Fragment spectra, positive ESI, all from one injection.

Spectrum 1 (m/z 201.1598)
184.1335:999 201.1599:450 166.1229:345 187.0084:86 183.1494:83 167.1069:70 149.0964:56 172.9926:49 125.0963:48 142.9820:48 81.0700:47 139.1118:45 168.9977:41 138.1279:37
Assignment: Ion formula C10H21N2O2+; adduct and structure open. RT 420 s.
Assigned peaks: 81.0700 C6H9+; 125.0963 C8H13O+ loss of C2H8N2O; 139.1118 C9H15O+ loss of CH6N2O; 166.1229 C10H16NO+ loss of H2O + NH3; 183.1494 C10H19N2O+ loss of H2O; 184.1335 C10H18NO2+ loss of NH3; 201.1599 C10H21N2O2+ precursor

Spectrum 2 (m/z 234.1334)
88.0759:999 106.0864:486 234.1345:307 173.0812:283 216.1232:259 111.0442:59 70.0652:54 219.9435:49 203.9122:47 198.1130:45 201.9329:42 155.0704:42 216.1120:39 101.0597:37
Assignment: Likely formula C10H19NO5 ([M+H]+, ion C10H20NO5+). RT 467 s.
Structure candidates for C10H19NO5 [M+H]+, most likely first: O=C(O)CCCCC(=O)OCCNCCO (in silico): 0.08; 6-[bis(2-hydroxyethyl)amino]-6-oxohexanoic acid, O=C(O)CCCCC(=O)N(CCO)CCO (in silico): 0.04; other: 0.88
Assigned peaks: 70.0652 C4H8N+; 88.0759 C4H10NO+; 106.0864 C4H12NO2+; 111.0442 C6H7O2+; 155.0704 C8H11O3+ loss of C2H9NO2; 173.0812 C8H13O4+ loss of C2H7NO; 198.1130 C10H16NO3+ loss of 2 H2O; 216.1232 C10H18NO4+ loss of H2O; 234.1345 C10H20NO5+ precursor

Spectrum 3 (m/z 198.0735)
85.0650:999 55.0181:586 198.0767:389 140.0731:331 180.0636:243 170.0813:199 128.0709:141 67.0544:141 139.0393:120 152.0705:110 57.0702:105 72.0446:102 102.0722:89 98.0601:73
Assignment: Ion formula C7H13NNaO4+; adduct and structure open. Another ion of the same compound would help confirm this. RT 493 s.
Assigned peaks: 55.0181 C3H3O+; 57.0702 C4H9+; 67.0544 C5H7+; 72.0446 C3H6NO+; 85.0650 C5H9O+; 98.0601 C5H8NO+; 128.0709 C6H10NO2+ loss of CH3NaO2; 139.0393 C7H7O3+ loss of H6NNaO; 180.0636 C7H11NNaO3+ loss of H2O

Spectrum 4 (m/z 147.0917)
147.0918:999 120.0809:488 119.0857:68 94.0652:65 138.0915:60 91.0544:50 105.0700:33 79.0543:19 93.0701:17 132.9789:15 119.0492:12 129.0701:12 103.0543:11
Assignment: Ion formula C9H11N2+; adduct and structure open. RT 514 s.
Structure candidates for C9H12N2O [M+H-H2O]+, most likely first: NC(=O)C(N)Cc1ccccc1: 0.10; other: 0.90
Assigned peaks: 91.0544 C7H7+ loss of C2H4N2; 94.0652 C6H8N+ loss of C3H3N; 105.0700 C8H9+ loss of CH2N2; 120.0809 C8H10N+ loss of HCN; 147.0918 C9H11N2+ precursor

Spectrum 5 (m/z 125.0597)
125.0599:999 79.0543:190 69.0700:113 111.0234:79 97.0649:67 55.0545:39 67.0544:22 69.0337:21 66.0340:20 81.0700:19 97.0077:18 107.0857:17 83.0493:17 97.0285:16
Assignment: Ion formula C7H9O2+; adduct and structure open. RT 519 s.
Assigned peaks: 55.0545 C4H7+ loss of C3H2O2; 67.0544 C5H7+ loss of C2H2O2; 69.0337 C4H5O+ loss of C3H4O; 69.0700 C5H9+ loss of C2O2; 79.0543 C6H7+ loss of CH2O2; 81.0700 C6H9+ loss of CO2; 83.0493 C5H7O+ loss of C2H2O; 97.0285 C5H5O2+ loss of C2H4; 97.0649 C6H9O+ loss of CO; 125.0599 C7H9O2+ precursor

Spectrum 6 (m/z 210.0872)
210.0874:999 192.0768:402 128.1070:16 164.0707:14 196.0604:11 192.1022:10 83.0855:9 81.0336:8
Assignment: Likely formula C9H11N3O3 ([M+H]+, ion C9H12N3O3+). RT 522 s.
Assigned peaks: 192.0768 C9H10N3O2+ loss of H2O; 210.0874 C9H12N3O3+ precursor

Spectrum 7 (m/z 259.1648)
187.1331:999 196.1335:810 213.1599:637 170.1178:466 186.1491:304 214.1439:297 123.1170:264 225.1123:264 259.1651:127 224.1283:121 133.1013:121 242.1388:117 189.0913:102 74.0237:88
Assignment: Likely formula C12H22N2O4 ([M+H]+, ion C12H23N2O4+). RT 562 s.
Assigned peaks: 74.0237 C2H4NO2+; 123.1170 C9H15+; 133.1013 C10H13+; 170.1178 C9H16NO2+ loss of C3H7NO2; 186.1491 C10H20NO2+ loss of C2H3NO2; 187.1331 C10H19O3+ loss of C2H4N2O; 196.1335 C11H18NO2+ loss of CH5NO2; 213.1599 C11H21N2O2+ loss of CH2O2; 214.1439 C11H20NO3+ loss of CH3NO; 224.1283 C12H18NO3+ loss of H2O + NH3; 242.1388 C12H20NO4+ loss of NH3; 259.1651 C12H23N2O4+ precursor

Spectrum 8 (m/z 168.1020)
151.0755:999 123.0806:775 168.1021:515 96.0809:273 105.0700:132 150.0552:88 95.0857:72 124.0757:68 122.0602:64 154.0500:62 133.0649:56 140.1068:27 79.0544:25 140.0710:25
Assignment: Ion formula C9H14NO2+; adduct and structure open. RT 567 s.
Assigned peaks: 95.0857 C7H11+ loss of C2H3NO2; 96.0809 C6H10N+ loss of C3H4O2; 105.0700 C8H9+ loss of CH5NO2; 122.0602 C7H8NO+ loss of C2H6O; 123.0806 C8H11O+ loss of CH3NO; 124.0757 C7H10NO+ loss of C2H4O; 133.0649 C9H9O+ loss of H2O + NH3; 151.0755 C9H11O2+ loss of NH3; 168.1021 C9H14NO2+ precursor

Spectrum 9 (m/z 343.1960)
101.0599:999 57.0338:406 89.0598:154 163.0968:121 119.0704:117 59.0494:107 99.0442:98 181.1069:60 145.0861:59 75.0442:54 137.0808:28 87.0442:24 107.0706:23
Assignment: Likely formula C14H30O9 ([M+H]+, ion C14H31O9+). RT 574 s.
Assigned peaks: 57.0338 C3H5O+; 59.0494 C3H7O+; 75.0442 C3H7O2+; 89.0598 C4H9O2+; 99.0442 C5H7O2+; 101.0599 C5H9O2+; 119.0704 C5H11O3+; 145.0861 C7H13O3+; 163.0968 C7H15O4+; 181.1069 C7H17O5+

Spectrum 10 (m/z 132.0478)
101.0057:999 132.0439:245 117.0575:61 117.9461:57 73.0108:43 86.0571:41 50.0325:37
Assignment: Ion formula C5H10NOS+; adduct and structure open. RT 578 s.
Assigned peaks: 73.0108 C3H5S+ loss of C2H5NO; 101.0057 C4H5OS+ loss of CH5N

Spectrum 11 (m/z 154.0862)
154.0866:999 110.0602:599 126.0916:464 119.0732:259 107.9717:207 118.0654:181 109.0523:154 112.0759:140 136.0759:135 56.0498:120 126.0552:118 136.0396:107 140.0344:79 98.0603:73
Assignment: Ion formula C8H12NO2+; adduct and structure open. RT 580 s.
Assigned peaks: 56.0498 C3H6N+ loss of C5H6O2; 98.0603 C5H8NO+ loss of C3H4O; 109.0523 C6H7NO+•; 110.0602 C6H8NO+ loss of C2H4O; 112.0759 C6H10NO+ loss of C2H2O; 118.0654 C8H8N+ loss of 2 H2O; 119.0732 C8H9N+•; 126.0552 C6H8NO2+ loss of C2H4; 126.0916 C7H12NO+ loss of CO; 136.0759 C8H10NO+ loss of H2O; 154.0866 C8H12NO2+ precursor

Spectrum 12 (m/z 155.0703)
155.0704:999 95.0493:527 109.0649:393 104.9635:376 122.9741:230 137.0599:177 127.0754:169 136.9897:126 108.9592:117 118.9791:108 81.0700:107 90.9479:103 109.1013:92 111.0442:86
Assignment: Ion formula C8H11O3+; adduct and structure open. May be an in-source fragment. RT 584 s.
Assigned peaks: 81.0700 C6H9+ loss of C2H2O3; 95.0493 C6H7O+ loss of C2H4O2; 109.0649 C7H9O+ loss of CH2O2; 111.0442 C6H7O2+ loss of C2H4O; 127.0754 C7H11O2+ loss of CO; 137.0599 C8H9O2+ loss of H2O; 155.0704 C8H11O3+ precursor

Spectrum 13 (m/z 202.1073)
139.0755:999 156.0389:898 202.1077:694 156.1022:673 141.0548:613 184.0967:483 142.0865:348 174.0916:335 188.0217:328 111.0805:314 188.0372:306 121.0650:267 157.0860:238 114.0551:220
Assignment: Ion formula C9H16NO4+; adduct and structure open. RT 603 s.
Assigned peaks: 111.0805 C7H11O+ loss of C2H5NO3; 114.0551 C5H8NO2+ loss of C4H8O2; 121.0650 C8H9O+ loss of CH7NO3; 139.0755 C8H11O2+ loss of CH5NO2; 141.0548 C7H9O3+ loss of C2H7NO; 142.0865 C7H12NO2+ loss of C2H4O2; 156.1022 C8H14NO2+ loss of CH2O2; 157.0860 C8H13O3+ loss of CH3NO; 184.0967 C9H14NO3+ loss of H2O; 202.1077 C9H16NO4+ precursor

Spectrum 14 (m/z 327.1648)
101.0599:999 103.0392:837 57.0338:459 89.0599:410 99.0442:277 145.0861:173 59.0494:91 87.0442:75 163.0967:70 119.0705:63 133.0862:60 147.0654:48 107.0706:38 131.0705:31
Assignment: Likely formula C13H26O9 ([M+H]+, ion C13H27O9+). RT 607 s.
Assigned peaks: 57.0338 C3H5O+; 59.0494 C3H7O+; 87.0442 C4H7O2+; 89.0599 C4H9O2+; 99.0442 C5H7O2+; 101.0599 C5H9O2+; 103.0392 C4H7O3+; 119.0705 C5H11O3+; 133.0862 C6H13O3+; 145.0861 C7H13O3+; 147.0654 C6H11O4+; 163.0967 C7H15O4+

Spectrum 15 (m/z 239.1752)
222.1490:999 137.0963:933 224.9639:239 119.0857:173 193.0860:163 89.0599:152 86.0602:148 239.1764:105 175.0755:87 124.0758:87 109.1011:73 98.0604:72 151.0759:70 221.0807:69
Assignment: Ion formula C13H23N2O2+; adduct and structure open. RT 611 s.
Assigned peaks: 86.0602 C4H8NO+; 98.0604 C5H8NO+; 109.1011 C8H13+; 119.0857 C9H11+; 124.0758 C7H10NO+; 137.0963 C9H13O+; 151.0759 C9H11O2+ loss of C4H12N2; 222.1490 C13H20NO2+ loss of NH3; 239.1764 C13H23N2O2+ precursor

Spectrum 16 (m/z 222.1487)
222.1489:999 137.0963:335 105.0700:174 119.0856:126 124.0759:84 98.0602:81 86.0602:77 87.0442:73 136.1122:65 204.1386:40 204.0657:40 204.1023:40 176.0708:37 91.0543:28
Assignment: Ion formula C13H20NO2+; adduct and structure open. RT 611 s.
Assigned peaks: 86.0602 C4H8NO+; 87.0442 C4H7O2+; 91.0543 C7H7+; 98.0602 C5H8NO+; 105.0700 C8H9+; 119.0856 C9H11+; 124.0759 C7H10NO+ loss of C6H10O; 136.1122 C9H14N+ loss of C4H6O2; 137.0963 C9H13O+ loss of C4H7NO; 204.1386 C13H18NO+ loss of H2O; 222.1489 C13H20NO2+ precursor

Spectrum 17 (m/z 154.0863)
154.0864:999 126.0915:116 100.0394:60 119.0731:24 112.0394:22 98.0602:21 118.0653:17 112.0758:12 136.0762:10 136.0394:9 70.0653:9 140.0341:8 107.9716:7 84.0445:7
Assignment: Ion formula C8H12NO2+; adduct and structure open. RT 615 s.
Assigned peaks: 70.0653 C4H8N+ loss of C4H4O2; 84.0445 C4H6NO+ loss of C4H6O; 98.0602 C5H8NO+ loss of C3H4O; 100.0394 C4H6NO2+ loss of C4H6; 112.0394 C5H6NO2+ loss of C3H6; 112.0758 C6H10NO+ loss of C2H2O; 118.0653 C8H8N+ loss of 2 H2O; 119.0731 C8H9N+•; 126.0915 C7H12NO+ loss of CO; 136.0762 C8H10NO+ loss of H2O; 154.0864 C8H12NO2+ precursor

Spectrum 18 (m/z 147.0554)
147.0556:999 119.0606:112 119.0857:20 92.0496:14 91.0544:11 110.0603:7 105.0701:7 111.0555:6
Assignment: Likely formula C8H6N2O ([M+H]+, ion C8H7N2O+). RT 622 s.
Structure candidates for C8H6N2O [M+H]+, most likely first: quinoxalin-2-ol, Oc1cnc2ccccc2n1: 0.14; 1H-benzimidazole-2-carbaldehyde, O=Cc1nc2ccccc2[nH]1: 0.04; 1H-Pyrrolo[2,3-b]pyridine-3-carbaldehyde, O=Cc1c[nH]c2ncccc12: 0.04; other: 0.78
Assigned peaks: 91.0544 C7H7+ loss of CN2O; 92.0496 C6H6N+ loss of C2HNO; 119.0606 C7H7N2+ loss of CO; 147.0556 C8H7N2O+ precursor

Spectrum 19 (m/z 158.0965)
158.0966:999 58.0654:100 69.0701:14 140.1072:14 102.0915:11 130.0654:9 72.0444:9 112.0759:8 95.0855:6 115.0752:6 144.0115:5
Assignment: Ion formula C11H12N+; adduct and structure open. RT 628 s.
Assigned peaks: 58.0654 C3H8N+; 69.0701 C5H9+ loss of C6H3N; 130.0654 C9H8N+ loss of C2H4; 158.0966 C11H12N+ precursor

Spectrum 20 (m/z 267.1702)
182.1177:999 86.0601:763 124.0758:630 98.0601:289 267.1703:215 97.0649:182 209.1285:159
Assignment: Likely formula C14H22N2O3 ([M+H]+, ion C14H23N2O3+). RT 629 s.
Assigned peaks: 86.0601 C4H8NO+; 97.0649 C6H9O+; 98.0601 C5H8NO+; 124.0758 C7H10NO+; 182.1177 C10H16NO2+ loss of C4H7NO; 209.1285 C11H17N2O2+ loss of C3H6O; 267.1703 C14H23N2O3+ precursor

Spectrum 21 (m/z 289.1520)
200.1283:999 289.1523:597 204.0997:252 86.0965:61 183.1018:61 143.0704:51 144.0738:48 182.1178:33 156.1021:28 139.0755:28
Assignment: Ion formula C14H22N2NaO3+; adduct and structure open. Another ion of the same compound would help confirm this. RT 631 s.
Assigned peaks: 86.0965 C5H12N+; 143.0704 C7H11O3+; 183.1018 C10H15O3+; 200.1283 C10H18NO3+ loss of C4H4NNa; 204.0997 C10H15NNaO2+ loss of C4H7NO; 289.1523 C14H22N2NaO3+ precursor

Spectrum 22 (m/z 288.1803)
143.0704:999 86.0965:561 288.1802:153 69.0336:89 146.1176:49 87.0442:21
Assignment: Likely formula C14H25NO5 ([M+H]+, ion C14H26NO5+). RT 633 s.
Assigned peaks: 69.0336 C4H5O+; 86.0965 C5H12N+; 143.0704 C7H11O3+; 146.1176 C7H16NO2+; 288.1802 C14H26NO5+ precursor

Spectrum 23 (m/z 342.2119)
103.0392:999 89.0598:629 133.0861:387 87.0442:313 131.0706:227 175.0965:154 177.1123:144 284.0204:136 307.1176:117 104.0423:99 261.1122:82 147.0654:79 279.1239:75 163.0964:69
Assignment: Likely formula C14H28O8 ([M+NH4]+, ion C14H32NO8+). RT 636 s.
Structure candidates for C14H28O8 [M+NH4]+, most likely first: CCOC(=O)COCCOCCOCCOCCOCCO: 0.50; other: 0.50
Assigned peaks: 87.0442 C4H7O2+; 89.0598 C4H9O2+; 103.0392 C4H7O3+; 131.0706 C6H11O3+; 133.0861 C6H13O3+; 147.0654 C6H11O4+; 163.0964 C7H15O4+; 175.0965 C8H15O4+; 177.1123 C8H17O4+

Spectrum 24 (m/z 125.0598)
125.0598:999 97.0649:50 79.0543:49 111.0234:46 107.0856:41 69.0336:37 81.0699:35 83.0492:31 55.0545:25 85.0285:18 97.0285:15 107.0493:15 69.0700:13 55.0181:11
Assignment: Ion formula C7H9O2+; adduct and structure open. RT 638 s.
Assigned peaks: 55.0181 C3H3O+ loss of C4H6O; 55.0545 C4H7+ loss of C3H2O2; 69.0336 C4H5O+ loss of C3H4O; 69.0700 C5H9+ loss of C2O2; 79.0543 C6H7+ loss of CH2O2; 81.0699 C6H9+ loss of CO2; 83.0492 C5H7O+ loss of C2H2O; 85.0285 C4H5O2+ loss of C3H4; 97.0285 C5H5O2+ loss of C2H4; 97.0649 C6H9O+ loss of CO; 107.0493 C7H7O+ loss of H2O; 125.0598 C7H9O2+ precursor

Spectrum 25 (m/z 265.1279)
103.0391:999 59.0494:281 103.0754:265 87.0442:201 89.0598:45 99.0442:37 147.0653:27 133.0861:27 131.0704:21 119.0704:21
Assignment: Ion formula C11H21O7+; adduct and structure open. RT 643 s.
Structure candidates for C11H20O7 [M+H]+, most likely first: 1,3,6,9,12,15-hexaoxacycloheptadecan-4-one, O=C1COCCOCCOCCOCCOCO1: 0.06; 1,3,6,9,12,15-hexaoxacycloheptadecan-2-one, O=C1OCCOCCOCCOCCOCCO1: 0.04; other: 0.90
Assigned peaks: 59.0494 C3H7O+; 87.0442 C4H7O2+; 89.0598 C4H9O2+; 103.0391 C4H7O3+; 103.0754 C5H11O2+

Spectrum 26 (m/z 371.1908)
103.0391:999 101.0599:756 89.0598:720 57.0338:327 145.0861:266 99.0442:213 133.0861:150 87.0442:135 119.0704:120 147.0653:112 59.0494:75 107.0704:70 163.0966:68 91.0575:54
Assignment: Likely formula C15H30O10 ([M+H]+, ion C15H31O10+). RT 647 s.
Assigned peaks: 57.0338 C3H5O+; 59.0494 C3H7O+; 87.0442 C4H7O2+; 89.0598 C4H9O2+; 99.0442 C5H7O2+; 101.0599 C5H9O2+; 103.0391 C4H7O3+; 107.0704 C4H11O3+; 119.0704 C5H11O3+; 133.0861 C6H13O3+; 145.0861 C7H13O3+; 147.0653 C6H11O4+; 163.0966 C7H15O4+

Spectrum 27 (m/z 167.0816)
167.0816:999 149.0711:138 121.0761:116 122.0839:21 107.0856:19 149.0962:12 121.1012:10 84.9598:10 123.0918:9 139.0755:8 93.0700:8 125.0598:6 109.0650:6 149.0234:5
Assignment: Likely formula C8H10N2O2 ([M+H]+, ion C8H11N2O2+). RT 650 s.
Assigned peaks: 93.0700 C7H9+ loss of CH2N2O2; 109.0650 C7H9O+ loss of CH2N2O; 121.0761 C7H9N2+ loss of CH2O2; 122.0839 C7H10N2+•; 123.0918 C7H11N2+ loss of CO2; 125.0598 C7H9O2+ loss of CH2N2; 149.0711 C8H9N2O+ loss of H2O; 167.0816 C8H11N2O2+ precursor

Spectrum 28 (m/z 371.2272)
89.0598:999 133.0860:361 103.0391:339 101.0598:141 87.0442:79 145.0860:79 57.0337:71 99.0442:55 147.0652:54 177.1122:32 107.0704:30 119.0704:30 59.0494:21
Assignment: Ion formula C16H35O9+; adduct and structure open. RT 654 s.
Assigned peaks: 57.0337 C3H5O+; 87.0442 C4H7O2+; 89.0598 C4H9O2+; 99.0442 C5H7O2+; 101.0598 C5H9O2+; 103.0391 C4H7O3+; 133.0860 C6H13O3+; 145.0860 C7H13O3+; 147.0652 C6H11O4+

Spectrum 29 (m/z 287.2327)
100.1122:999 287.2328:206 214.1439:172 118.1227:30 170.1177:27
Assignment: Likely formula C15H30N2O3 ([M+H]+, ion C15H31N2O3+). RT 655 s.
Structure candidates for C15H30N2O3 [M+H]+, most likely first: CCN(CC)CCOC(=O)CCCCCCCC(N)=O (in silico): 0.13; other: 0.87
Assigned peaks: 100.1122 C6H14N+; 214.1439 C11H20NO3+ loss of C4H11N; 287.2328 C15H31N2O3+ precursor

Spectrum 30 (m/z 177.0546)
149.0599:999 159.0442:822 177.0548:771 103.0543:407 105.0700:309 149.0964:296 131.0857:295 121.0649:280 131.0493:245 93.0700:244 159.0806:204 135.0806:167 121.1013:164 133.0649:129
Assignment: Ion formula C10H9O3+; adduct and structure open. RT 661 s.
Assigned peaks: 93.0700 C7H9+ loss of C3O3; 103.0543 C8H7+ loss of C2H2O3; 105.0700 C8H9+ loss of C2O3; 121.0649 C8H9O+ loss of C2O2; 131.0493 C9H7O+ loss of CH2O2; 133.0649 C9H9O+ loss of CO2; 149.0599 C9H9O2+ loss of CO; 159.0442 C10H7O2+ loss of H2O; 177.0548 C10H9O3+ precursor

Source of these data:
Mass spectrometer: Q Exactive HF
Study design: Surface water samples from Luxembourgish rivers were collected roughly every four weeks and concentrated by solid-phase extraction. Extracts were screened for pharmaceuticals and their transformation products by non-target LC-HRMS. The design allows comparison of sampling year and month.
Material: river surface water
Setting: river, Luxembourg monitoring
Extract: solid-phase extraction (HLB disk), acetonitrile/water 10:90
Method: LC-HRMS Q Exactive HF, positive mode
Study: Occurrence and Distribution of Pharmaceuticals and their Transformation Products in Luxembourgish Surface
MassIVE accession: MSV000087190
